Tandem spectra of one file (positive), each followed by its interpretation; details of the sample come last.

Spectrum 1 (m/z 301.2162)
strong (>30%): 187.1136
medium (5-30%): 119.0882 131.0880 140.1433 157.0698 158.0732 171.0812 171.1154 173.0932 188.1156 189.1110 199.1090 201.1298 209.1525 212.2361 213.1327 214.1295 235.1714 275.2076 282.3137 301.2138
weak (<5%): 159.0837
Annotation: The ion is C20H29O2+. Estimated probability 0.97. tR 357 s.
Assigned peaks: 235.1714: C15H23O2+ (loss of C5H6) | 201.1298: C14H17O+ (loss of C6H12O) | 187.1136: C13H15O+ (loss of C7H14O) | 171.0812: C12H11O+ (loss of C8H18O)

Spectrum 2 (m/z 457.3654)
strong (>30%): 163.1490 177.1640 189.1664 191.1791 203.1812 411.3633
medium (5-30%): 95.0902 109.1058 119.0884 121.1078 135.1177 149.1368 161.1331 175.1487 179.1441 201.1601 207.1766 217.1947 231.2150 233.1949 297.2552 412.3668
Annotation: Likely formula C30H48O3 ([M+H]+, ion C30H49O3+). Estimated probability 0.91. tR 433 s.
Ranked candidates for C30H48O3 [M+H]+: 30% Oleanolic acid, CC1(C)CCC2(C(=O)O)CCC3(C)C(=CCC4C5(C)CCC(O)C(C)(C)C5CCC43C)C2C1 | 15% Ursolic acid, CC1CCC2(C(=O)O)CCC3(C)C(=CCC4C5(C)CCC(O)C(C)(C)C5CCC43C)C2C1C | 8% CC(C)=C1CCC2(C(=O)O)CCC3(C)C(CCC4C5(C)CCC(O)C(C)(C)C5CCC43C)C12 | 4% 28-oxoallobetulin, CC1(C)CCC23CCC4(C)C(CCC5C6(C)CCC(O)C(C)(C)C6CCC54C)C2C1OC3=O | 3% Maprounic acid, CC1(C)CCC2(C(=O)O)CC=C3C(C)(CCC4C3(C)CCC3C(C)(C)C(O)CCC43C)C2C1 | 40% none of these
Assigned peaks: 411.3633: C29H47O+ (loss of CH2O2) | 207.1766: C14H23O+ | 203.1812: C15H23+ | 191.1791: C14H23+ | 179.1441: C12H19O+ | 177.1640: C13H21+ | 175.1487: C13H19+ | 163.1490: C12H19+ | 161.1331: C12H17+ | 135.1177: C10H15+

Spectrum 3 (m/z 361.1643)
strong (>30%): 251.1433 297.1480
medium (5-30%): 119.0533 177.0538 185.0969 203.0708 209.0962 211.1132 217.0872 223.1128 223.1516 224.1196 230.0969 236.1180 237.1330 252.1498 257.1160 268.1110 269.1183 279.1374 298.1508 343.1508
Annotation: Likely formula C20H24O6 ([M+H]+, ion C20H25O6+). Estimated probability 0.94. tR 214 s.
Assigned peaks: 297.1480: C19H21O3+ (loss of CH2O2 + H2O) | 269.1183: C17H17O3+ (loss of C3H8O3) | 251.1433: C18H19O+ (loss of C2H6O5) | 224.1196: C16H16O+• | 223.1128: C16H15O+ (loss of C4H10O5) | 217.0872: C13H13O3+ (loss of C7H12O3) | 211.1132: C15H15O+ (loss of C5H10O5) | 209.0962: C15H13O+ (loss of C5H12O5) | 203.0708: C12H11O3+ (loss of C8H14O3) | 185.0969: C13H13O+ (loss of C7H12O5)

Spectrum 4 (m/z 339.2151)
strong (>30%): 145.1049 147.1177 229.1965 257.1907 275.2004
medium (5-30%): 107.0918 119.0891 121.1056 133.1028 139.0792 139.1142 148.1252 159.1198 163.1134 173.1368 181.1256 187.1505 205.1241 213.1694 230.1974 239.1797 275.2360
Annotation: Likely formula C19H30O5 ([M+H]+, ion C19H31O5+). Estimated probability 0.95. tR 276 s.
Assigned peaks: 275.2004: C18H27O2+ (loss of CH2O2 + H2O) | 257.1907: C18H25O+ (loss of CH6O4) | 239.1797: C18H23+ (loss of CH8O5) | 229.1965: C17H25+ (loss of C2H6O5) | 205.1241: C13H17O2+ (loss of C6H14O3) | 163.1134: C11H15O+ (loss of C8H16O4) | 148.1252: C11H16+• | 147.1177: C11H15+ (loss of C8H16O5) | 133.1028: C10H13+

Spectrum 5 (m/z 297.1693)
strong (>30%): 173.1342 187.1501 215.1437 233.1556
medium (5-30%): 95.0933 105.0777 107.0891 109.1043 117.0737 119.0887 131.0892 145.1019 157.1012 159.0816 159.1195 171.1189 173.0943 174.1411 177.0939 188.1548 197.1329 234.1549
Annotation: Likely formula C16H24O5 ([M+H]+, ion C16H25O5+). Estimated probability 0.96. tR 211 s.
Ranked candidates for C16H24O5 [M+H]+: 7% Asperolide C, CC1(C(=O)O)CCCC2(C)C3CC(=O)OC3(CO)CCC12 | 4% C=C1C(O)CC2C(C)(C(=O)O)CCCC2(C)C1CC(=O)O | 89% none of these
Assigned peaks: 233.1556: C15H21O2+ (loss of CH2O2 + H2O) | 215.1437: C15H19O+ (loss of CH6O4) | 197.1329: C15H17+ (loss of CH8O5) | 187.1501: C14H19+ (loss of C2H6O5) | 174.1411: C13H18+• | 173.1342: C13H17+ (loss of C3H8O5) | 159.0816: C11H11O+ (loss of C5H14O4) | 157.1012: C12H13+ (loss of C4H12O5) | 145.1019: C11H13+ (loss of C5H12O5)

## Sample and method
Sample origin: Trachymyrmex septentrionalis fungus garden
Instrument: maXis
Study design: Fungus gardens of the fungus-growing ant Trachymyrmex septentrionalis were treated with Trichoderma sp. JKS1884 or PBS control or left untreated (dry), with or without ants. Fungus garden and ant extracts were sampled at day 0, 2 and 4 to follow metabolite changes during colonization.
Treatment: Trichoderma sp. JKS1884
Time: day 0
Extract: dichloromethane:methanol 2:1
Material: fungus garden
Project: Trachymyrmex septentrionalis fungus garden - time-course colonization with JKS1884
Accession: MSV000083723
